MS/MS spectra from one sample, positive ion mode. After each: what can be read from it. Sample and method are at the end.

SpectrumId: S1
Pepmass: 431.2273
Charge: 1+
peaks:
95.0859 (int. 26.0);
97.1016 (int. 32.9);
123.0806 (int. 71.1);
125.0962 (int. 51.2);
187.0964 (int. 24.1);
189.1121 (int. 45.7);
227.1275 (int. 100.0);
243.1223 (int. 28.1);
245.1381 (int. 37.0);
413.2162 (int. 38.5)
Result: The ion is C21H35O9+. RT 227 s.
Peak assignments: 95.0859 = C7H11+ | 97.1016 = C7H13+ | 187.0964 = C9H15O4+ | 189.1121 = C9H17O4+ | 227.1275 = C12H19O4+ | 243.1223 = C12H19O5+ | 245.1381 = C12H21O5+ | 413.2162 = C21H33O8+ loss of H2O

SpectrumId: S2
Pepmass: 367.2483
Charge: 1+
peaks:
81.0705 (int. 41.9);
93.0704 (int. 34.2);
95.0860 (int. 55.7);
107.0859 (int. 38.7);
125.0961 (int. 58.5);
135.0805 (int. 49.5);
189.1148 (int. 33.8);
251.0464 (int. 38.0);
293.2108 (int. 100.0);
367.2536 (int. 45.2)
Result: Tentative composition C21H35O5+. RT 296 s.
Peak assignments: 81.0705 = C6H9+ | 93.0704 = C7H9+ | 95.0860 = C7H11+ | 107.0859 = C8H11+ | 135.0805 = C9H11O+ | 293.2108 = C18H29O3+ loss of C3H6O2

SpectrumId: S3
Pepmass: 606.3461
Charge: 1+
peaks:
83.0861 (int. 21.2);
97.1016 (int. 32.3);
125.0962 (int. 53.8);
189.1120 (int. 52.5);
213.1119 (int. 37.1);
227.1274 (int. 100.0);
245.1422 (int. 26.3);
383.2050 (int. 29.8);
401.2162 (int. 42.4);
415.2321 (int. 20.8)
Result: The ion is C29H52NO12+. Class: Glycerolipids. RT 286 s.
Peak assignments: 83.0861 = C6H11+ | 97.1016 = C7H13+ | 189.1120 = C9H17O4+ | 213.1119 = C11H17O4+ | 227.1274 = C12H19O4+ | 245.1422 = C15H19NO2+• | 383.2050 = C20H31O7+ | 401.2162 = C20H33O8+ | 415.2321 = C21H35O8+

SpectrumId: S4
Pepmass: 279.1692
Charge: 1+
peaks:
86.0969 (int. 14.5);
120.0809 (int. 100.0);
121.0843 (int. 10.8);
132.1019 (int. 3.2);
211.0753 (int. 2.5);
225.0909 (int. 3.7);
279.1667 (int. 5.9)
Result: Level 2: H-Phe-Leu-OH | C15H22N2O3 | [M+H]+ | CC(C)CC(NC(=O)C(N)Cc1ccccc1)C(=O)O Ambiguous: Phenylalanylisoleucine (CCC(C)C(NC(=O)C(N)Cc1ccccc1)C(=O)O) fits too. Class: Organic acids and derivatives / Carboxylic acids and derivatives. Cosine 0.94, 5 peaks. RT 137 s.
Peak assignments: 86.0969 = C5H12N+ | 120.0809 = C8H10N+ | 132.1019 = C6H14NO2+

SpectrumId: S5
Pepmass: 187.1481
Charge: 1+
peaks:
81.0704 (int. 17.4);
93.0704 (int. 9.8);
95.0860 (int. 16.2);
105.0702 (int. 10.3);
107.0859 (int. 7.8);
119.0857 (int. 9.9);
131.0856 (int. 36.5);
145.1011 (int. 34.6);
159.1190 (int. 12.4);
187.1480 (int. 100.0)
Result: The ion is C14H19+. RT 300 s.
Peak assignments: 81.0704 = C6H9+ | 93.0704 = C7H9+ loss of C7H10 | 95.0860 = C7H11+ loss of C7H8 | 105.0702 = C8H9+ loss of C6H10 | 107.0859 = C8H11+ loss of C6H8 | 119.0857 = C9H11+ loss of C5H8 | 131.0856 = C10H11+ loss of C4H8 | 145.1011 = C11H13+ loss of C3H6 | 187.1480 = C14H19+ (precursor)

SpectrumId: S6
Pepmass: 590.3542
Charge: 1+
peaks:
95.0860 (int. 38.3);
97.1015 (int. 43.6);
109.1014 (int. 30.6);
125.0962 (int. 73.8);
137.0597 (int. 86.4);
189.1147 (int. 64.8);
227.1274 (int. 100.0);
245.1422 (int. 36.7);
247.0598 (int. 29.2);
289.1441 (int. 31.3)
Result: The ion is C29H52NO11+. RT 297 s.
Peak assignments: 95.0860 = C7H11+ | 97.1015 = C7H13+ | 109.1014 = C8H13+ | 137.0597 = C8H9O2+ | 189.1147 = C12H15NO+• | 227.1274 = C12H19O4+ | 245.1422 = C15H19NO2+• | 247.0598 = C13H11O5+ | 289.1441 = C17H21O4+

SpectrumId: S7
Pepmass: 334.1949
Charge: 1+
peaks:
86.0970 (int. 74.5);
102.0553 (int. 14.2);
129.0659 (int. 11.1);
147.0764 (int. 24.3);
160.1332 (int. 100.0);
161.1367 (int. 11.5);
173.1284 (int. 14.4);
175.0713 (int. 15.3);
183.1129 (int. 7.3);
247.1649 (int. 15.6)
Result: Likely formula C14H27N3O6 ([M+H]+, ion C14H28N3O6+). Class: Polypeptides. RT 134 s.
Peak assignments: 86.0970 = C5H12N+ | 102.0553 = C4H8NO2+ | 129.0659 = C5H9N2O2+ | 147.0764 = C5H11N2O3+ | 160.1332 = C8H18NO2+ | 173.1284 = C8H17N2O2+ | 175.0713 = C6H11N2O4+ | 183.1129 = C9H15N2O2+ | 247.1649 = C11H23N2O4+ loss of C3H5NO2
Structure candidates for C14H27N3O6 [M+H]+, most likely first: CCOC(=O)C(CC(C)C)NC(=O)C(CO)NC(=O)C(N)CO (in silico) (12%) | none of these (88%)

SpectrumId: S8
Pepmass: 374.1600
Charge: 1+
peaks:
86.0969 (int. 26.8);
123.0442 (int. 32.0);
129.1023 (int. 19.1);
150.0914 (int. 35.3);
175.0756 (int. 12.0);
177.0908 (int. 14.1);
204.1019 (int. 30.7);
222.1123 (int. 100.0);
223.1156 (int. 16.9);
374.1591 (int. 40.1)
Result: Likely formula C20H23NO6 ([M+H]+, ion C20H24NO6+). RT 126 s.
Peak assignments: 86.0969 = C5H12N+ | 123.0442 = C7H7O2+ | 150.0914 = C9H12NO+ | 175.0756 = C11H11O2+ | 177.0908 = C11H13O2+ | 204.1019 = C12H14NO2+ | 222.1123 = C12H16NO3+ | 374.1591 = C20H24NO6+ (precursor)

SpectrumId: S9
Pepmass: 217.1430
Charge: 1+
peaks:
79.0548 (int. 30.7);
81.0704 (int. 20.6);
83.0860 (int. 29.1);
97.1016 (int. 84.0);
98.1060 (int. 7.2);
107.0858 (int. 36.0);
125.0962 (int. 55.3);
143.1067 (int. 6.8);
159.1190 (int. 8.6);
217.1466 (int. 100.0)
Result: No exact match. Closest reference: Azelaic acid, O=C(O)CCCCCCCC(=O)O ([M+H]+ 189.1121), shifted by +28.0313 (+C2H4). Formula C11H20O4, [M+H]+. The scaffold is a hypothesis. RT 228 s.
Peak assignments: 79.0548 = C6H7+ | 81.0704 = C6H9+ | 83.0860 = C6H11+ | 97.1016 = C7H13+ | 107.0858 = C8H11+ | 143.1067 = C8H15O2+ loss of C3H6O2

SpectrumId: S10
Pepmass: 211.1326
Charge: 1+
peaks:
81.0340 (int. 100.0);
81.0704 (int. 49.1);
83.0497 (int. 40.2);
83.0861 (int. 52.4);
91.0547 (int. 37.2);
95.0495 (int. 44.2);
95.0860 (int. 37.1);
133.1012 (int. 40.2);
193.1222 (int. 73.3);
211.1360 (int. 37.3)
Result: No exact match. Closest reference: Brassylic acid, O=C(O)CCCCCCCCCCCC(=O)O ([M+H-H2O]+ 227.1642), shifted by -16.0313 (-CH4). That gives C12H19O3+. Treat the relationship as a lead only. RT 305 s.
Peak assignments: 81.0340 = C5H5O+ | 81.0704 = C6H9+ | 83.0497 = C5H7O+ | 83.0861 = C6H11+ | 91.0547 = C7H7+ | 95.0495 = C6H7O+ | 95.0860 = C7H11+ | 133.1012 = C10H13+ loss of C2H6O3 | 193.1222 = C12H17O2+ loss of H2O

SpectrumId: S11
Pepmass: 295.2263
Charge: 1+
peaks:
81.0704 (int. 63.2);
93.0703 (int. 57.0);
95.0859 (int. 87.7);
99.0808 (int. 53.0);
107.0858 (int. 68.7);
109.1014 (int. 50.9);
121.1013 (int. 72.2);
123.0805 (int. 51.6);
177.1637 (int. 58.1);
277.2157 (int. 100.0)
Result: C18H30O3, [M+H]+: FA 18:3;O or an isomer (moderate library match). Compound class: fatty acid. RT 259 s.
Peak assignments: 81.0704 = C6H9+ | 93.0703 = C7H9+ | 95.0859 = C7H11+ | 99.0808 = C6H11O+ | 107.0858 = C8H11+ | 109.1014 = C8H13+ | 121.1013 = C9H13+ | 277.2157 = C18H29O2+ loss of H2O

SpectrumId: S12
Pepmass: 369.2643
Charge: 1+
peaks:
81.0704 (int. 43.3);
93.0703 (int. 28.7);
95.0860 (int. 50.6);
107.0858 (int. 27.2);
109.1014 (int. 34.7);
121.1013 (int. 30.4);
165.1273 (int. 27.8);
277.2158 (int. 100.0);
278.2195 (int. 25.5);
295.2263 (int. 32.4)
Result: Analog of MG 18:2; mass difference +13.9793, +O -H2. So [M+H]+ of C21H36O5. Treat the relationship as a lead only. RT 287 s.
Peak assignments: 81.0704 = C6H9+ | 93.0703 = C7H9+ | 95.0860 = C7H11+ | 107.0858 = C8H11+ | 109.1014 = C8H13+ | 121.1013 = C9H13+ | 165.1273 = C11H17O+ | 277.2158 = C18H29O2+ loss of C3H8O3 | 295.2263 = C18H31O3+ loss of C3H6O2

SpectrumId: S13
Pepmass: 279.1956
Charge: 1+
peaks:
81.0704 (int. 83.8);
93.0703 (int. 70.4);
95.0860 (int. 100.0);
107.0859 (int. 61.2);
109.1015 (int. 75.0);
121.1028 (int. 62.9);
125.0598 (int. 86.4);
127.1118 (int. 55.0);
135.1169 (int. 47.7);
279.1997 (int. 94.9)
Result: Not annotated. RT 278 s.

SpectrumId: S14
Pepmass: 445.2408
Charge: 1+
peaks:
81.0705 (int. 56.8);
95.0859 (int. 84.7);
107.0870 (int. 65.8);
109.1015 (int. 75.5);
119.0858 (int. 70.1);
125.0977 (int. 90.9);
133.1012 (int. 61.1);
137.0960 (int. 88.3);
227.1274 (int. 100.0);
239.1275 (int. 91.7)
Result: The ion is C22H37O9+. RT 250 s.
Peak assignments: 81.0705 = C6H9+ | 95.0859 = C7H11+ | 109.1015 = C8H13+ | 119.0858 = C9H11+ | 133.1012 = C10H13+ | 137.0960 = C9H13O+ | 227.1274 = C12H19O4+ | 239.1275 = C13H19O4+

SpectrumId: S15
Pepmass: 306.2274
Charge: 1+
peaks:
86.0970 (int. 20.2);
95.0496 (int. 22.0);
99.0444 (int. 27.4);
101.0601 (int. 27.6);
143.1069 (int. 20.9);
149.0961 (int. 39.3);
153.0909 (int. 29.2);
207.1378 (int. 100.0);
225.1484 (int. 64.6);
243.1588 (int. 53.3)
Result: The ion is C15H32NO5+. RT 125 s.
Peak assignments: 95.0496 = C6H7O+ | 99.0444 = C5H7O2+ | 101.0601 = C5H9O2+ | 143.1069 = C8H15O2+ | 149.0961 = C10H13O+ | 153.0909 = C9H13O2+ | 207.1378 = C13H19O2+ loss of C2H13NO3 | 225.1484 = C13H21O3+ loss of C2H11NO2 | 243.1588 = C13H23O4+ loss of C2H9NO

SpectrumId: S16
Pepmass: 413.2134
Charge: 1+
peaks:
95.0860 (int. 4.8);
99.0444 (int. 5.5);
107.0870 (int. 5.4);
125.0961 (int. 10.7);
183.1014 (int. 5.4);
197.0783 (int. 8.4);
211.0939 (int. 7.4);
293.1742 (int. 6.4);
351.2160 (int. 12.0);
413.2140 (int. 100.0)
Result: Likely formula C19H34O8 ([M+Na]+, ion C19H34NaO8+). This ion alone may not settle the call. RT 214 s.
Peak assignments: 95.0860 = C7H11+ | 99.0444 = C5H7O2+ | 183.1014 = C10H15O3+ | 197.0783 = C8H14NaO4+ | 211.0939 = C9H16NaO4+ | 293.1742 = C17H25O4+ | 351.2160 = C18H32NaO5+ loss of CH2O3 | 413.2140 = C19H34NaO8+ (precursor)

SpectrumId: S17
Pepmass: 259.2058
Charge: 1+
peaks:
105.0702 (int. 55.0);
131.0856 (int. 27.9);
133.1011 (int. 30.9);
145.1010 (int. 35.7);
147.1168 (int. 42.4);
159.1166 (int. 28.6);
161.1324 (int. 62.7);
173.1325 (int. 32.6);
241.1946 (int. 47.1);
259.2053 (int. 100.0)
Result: The ion is C18H27O+. Class: Fatty Acyls. RT 307 s.
Peak assignments: 105.0702 = C8H9+ | 131.0856 = C10H11+ | 133.1011 = C10H13+ | 145.1010 = C11H13+ | 147.1168 = C11H15+ | 159.1166 = C12H15+ | 161.1324 = C12H17+ loss of C6H10O | 173.1325 = C13H17+ loss of C5H10O | 241.1946 = C18H25+ loss of H2O | 259.2053 = C18H27O+ (precursor)

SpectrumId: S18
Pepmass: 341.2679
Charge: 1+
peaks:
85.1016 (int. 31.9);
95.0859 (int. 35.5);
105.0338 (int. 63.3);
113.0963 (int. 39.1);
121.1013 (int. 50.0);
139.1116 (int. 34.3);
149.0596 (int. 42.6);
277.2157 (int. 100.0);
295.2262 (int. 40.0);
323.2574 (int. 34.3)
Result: Likely formula C20H36O4 ([M+H]+, ion C20H37O4+). RT 301 s.
Peak assignments: 85.1016 = C6H13+ | 95.0859 = C7H11+ | 105.0338 = C7H5O+ | 113.0963 = C7H13O+ | 121.1013 = C9H13+ | 139.1116 = C9H15O+ | 149.0596 = C9H9O2+ | 277.2157 = C18H29O2+ loss of C2H8O2 | 295.2262 = C18H31O3+ loss of C2H6O | 323.2574 = C20H35O3+ loss of H2O

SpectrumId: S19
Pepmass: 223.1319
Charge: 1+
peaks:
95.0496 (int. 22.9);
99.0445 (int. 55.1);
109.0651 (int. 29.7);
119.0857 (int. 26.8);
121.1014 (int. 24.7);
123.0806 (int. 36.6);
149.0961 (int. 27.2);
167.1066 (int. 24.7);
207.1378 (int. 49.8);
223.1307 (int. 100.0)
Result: Unknown. RT 157 s.

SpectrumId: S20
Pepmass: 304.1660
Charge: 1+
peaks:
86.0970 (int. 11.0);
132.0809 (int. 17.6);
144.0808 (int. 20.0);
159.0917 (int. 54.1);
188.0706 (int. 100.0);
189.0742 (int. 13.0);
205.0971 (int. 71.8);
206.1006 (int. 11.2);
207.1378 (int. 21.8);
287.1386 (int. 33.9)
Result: Best formula C16H21N3O3 as [M+H]+; not identified further. RT 122 s.
Peak assignments: 86.0970 = C5H12N+ | 132.0809 = C9H10N+ | 144.0808 = C10H10N+ | 159.0917 = C10H11N2+ | 188.0706 = C11H10NO2+ | 205.0971 = C11H13N2O2+ loss of C5H9NO | 207.1378 = C13H19O2+ loss of C3H3N3O | 287.1386 = C16H19N2O3+ loss of NH3

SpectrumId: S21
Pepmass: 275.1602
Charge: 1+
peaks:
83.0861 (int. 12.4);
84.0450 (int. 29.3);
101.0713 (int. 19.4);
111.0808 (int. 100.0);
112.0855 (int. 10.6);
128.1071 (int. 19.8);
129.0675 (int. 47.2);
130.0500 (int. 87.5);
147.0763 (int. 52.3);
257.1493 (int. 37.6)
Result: Likely formula C12H22N2O5 ([M+H]+, ion C12H23N2O5+). Class: Carboxylic acids and derivatives. RT 91 s.
Peak assignments: 83.0861 = C6H11+ | 84.0450 = C4H6NO+ | 101.0713 = C4H9N2O+ | 111.0808 = C7H11O+ | 128.1071 = C7H14NO+ | 130.0500 = C5H8NO3+ | 147.0763 = C5H11N2O3+ | 257.1493 = C12H21N2O4+ loss of H2O
Structure candidates for C12H22N2O5 [M+H]+, most likely first: N(2)-(3-hydroxy-3-methylhexanoyl)-glutamine, CCCC(C)(O)CC(=O)NC(CCC(N)=O)C(=O)O (30%) | 5-amino-2-(3-hydroxyheptanoylamino)-5-oxopentanoic acid, CCCCC(O)CC(=O)NC(CCC(N)=O)C(=O)O (in silico) (3%) | none of these (67%)

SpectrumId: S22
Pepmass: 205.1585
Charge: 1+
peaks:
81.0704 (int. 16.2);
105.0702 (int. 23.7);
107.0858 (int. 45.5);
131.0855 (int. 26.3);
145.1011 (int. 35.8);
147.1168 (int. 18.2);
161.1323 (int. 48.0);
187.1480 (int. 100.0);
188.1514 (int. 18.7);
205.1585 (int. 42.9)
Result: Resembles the [M+H-2H2O]+ spectrum of 5-hydroxyculmorin (CC1(C)C(O)CCC2(C)C3C(O)CC2(C)C(O)C31, m/z 219.1743); the precursor differs by -CH2. Ion formula C14H21O+. Treat the relationship as a lead only. RT 300 s.
Peak assignments: 81.0704 = C6H9+ | 105.0702 = C8H9+ | 107.0858 = C8H11+ loss of C6H10O | 131.0855 = C10H11+ loss of C4H10O | 145.1011 = C11H13+ loss of C3H8O | 147.1168 = C11H15+ loss of C3H6O | 161.1323 = C12H17+ loss of C2H4O | 187.1480 = C14H19+ loss of H2O | 205.1585 = C14H21O+ (precursor)

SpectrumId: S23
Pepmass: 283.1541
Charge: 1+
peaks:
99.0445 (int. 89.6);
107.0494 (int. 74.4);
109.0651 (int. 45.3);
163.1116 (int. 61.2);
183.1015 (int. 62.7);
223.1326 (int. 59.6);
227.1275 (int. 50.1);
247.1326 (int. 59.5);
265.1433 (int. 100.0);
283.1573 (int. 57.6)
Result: Unassigned. RT 188 s.

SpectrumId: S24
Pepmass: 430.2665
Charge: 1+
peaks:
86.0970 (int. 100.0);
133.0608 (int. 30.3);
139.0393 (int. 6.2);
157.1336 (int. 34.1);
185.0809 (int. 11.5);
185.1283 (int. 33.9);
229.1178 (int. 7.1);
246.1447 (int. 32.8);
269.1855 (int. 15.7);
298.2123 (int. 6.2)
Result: Likely formula C19H35N5O6 ([M+H]+, ion C19H36N5O6+). RT 104 s.
Peak assignments: 86.0970 = C5H12N+ | 133.0608 = C4H9N2O3+ | 139.0393 = C7H7O3+ | 157.1336 = C8H17N2O+ | 185.0809 = C9H13O4+ | 185.1283 = C9H17N2O2+ | 229.1178 = C10H17N2O4+ | 246.1447 = C10H20N3O4+ | 269.1855 = C14H25N2O3+ | 298.2123 = C15H28N3O3+

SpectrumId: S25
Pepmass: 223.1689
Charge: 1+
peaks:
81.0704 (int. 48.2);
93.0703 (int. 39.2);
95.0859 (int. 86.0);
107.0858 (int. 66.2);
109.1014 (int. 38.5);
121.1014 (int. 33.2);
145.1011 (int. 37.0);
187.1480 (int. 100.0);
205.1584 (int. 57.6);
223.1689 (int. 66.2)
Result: Likely formula C14H22O2 ([M+H]+, ion C14H23O2+). RT 298 s.
Peak assignments: 81.0704 = C6H9+ | 93.0703 = C7H9+ | 95.0859 = C7H11+ | 107.0858 = C8H11+ | 109.1014 = C8H13+ | 121.1014 = C9H13+ | 145.1011 = C11H13+ loss of C3H10O2 | 187.1480 = C14H19+ loss of 2 H2O | 205.1584 = C14H21O+ loss of H2O | 223.1689 = C14H23O2+ (precursor)

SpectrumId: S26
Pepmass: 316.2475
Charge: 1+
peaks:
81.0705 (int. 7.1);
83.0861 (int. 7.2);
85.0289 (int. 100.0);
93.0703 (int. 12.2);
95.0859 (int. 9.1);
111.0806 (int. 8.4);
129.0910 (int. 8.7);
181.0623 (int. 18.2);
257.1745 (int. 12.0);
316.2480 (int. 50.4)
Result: acylcarnitine; CAR 10:0; C17H33NO4; [M+H]+. RT 248 s.
Peak assignments: 81.0705 = C6H9+ | 83.0861 = C6H11+ | 85.0289 = C4H5O2+ | 93.0703 = C7H9+ | 95.0859 = C7H11+ | 111.0806 = C7H11O+ | 129.0910 = C7H13O2+ | 257.1745 = C14H25O4+ loss of C3H9N | 316.2480 = C17H34NO4+ (precursor)

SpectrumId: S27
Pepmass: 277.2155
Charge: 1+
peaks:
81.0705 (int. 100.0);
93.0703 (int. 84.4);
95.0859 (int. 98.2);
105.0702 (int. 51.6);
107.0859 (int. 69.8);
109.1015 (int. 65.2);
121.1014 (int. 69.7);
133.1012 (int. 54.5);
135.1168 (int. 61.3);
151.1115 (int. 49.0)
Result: Unknown. RT 302 s.

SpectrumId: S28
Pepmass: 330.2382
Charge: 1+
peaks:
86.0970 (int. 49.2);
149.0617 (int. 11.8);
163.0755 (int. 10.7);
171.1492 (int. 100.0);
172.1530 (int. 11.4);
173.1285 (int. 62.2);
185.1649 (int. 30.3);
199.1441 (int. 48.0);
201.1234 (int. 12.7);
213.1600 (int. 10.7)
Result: Likely formula C16H31N3O4 ([M+H]+, ion C16H32N3O4+). RT 128 s.
Peak assignments: 86.0970 = C5H12N+ | 163.0755 = C10H11O2+ | 171.1492 = C9H19N2O+ | 173.1285 = C8H17N2O2+ | 185.1649 = C10H21N2O+ | 199.1441 = C10H19N2O2+ | 201.1234 = C9H17N2O3+ | 213.1600 = C11H21N2O2+

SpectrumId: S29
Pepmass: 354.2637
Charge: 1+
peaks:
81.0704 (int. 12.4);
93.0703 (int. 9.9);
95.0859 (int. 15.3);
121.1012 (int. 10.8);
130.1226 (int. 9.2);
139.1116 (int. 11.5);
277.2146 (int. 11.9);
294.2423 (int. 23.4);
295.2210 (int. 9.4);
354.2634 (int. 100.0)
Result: The ion is C20H36NO4+. RT 304 s.
Peak assignments: 81.0704 = C6H9+ | 93.0703 = C7H9+ | 95.0859 = C7H11+ | 121.1012 = C9H13+ | 130.1226 = C7H16NO+ | 139.1116 = C9H15O+ | 294.2423 = C18H32NO2+ loss of C2H4O2 | 354.2634 = C20H36NO4+ (precursor)

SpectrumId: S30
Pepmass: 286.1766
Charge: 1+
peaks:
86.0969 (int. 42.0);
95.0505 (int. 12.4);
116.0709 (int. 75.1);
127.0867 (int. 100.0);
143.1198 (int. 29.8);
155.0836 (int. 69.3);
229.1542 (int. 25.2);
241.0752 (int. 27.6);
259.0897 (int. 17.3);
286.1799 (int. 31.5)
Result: Likely formula C13H23N3O4 ([M+H]+, ion C13H24N3O4+). RT 91 s.
Peak assignments: 86.0969 = C5H12N+ | 116.0709 = C5H10NO2+ | 127.0867 = C6H11N2O+ | 229.1542 = C11H21N2O3+ loss of C2H3NO

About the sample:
Listed for the study as a whole: Homo sapiens, environmental samples
Acquired on: Orbitrap (Q-Exactive)
Preparation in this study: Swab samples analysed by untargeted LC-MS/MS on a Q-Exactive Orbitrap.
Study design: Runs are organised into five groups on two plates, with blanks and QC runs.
Material: swab
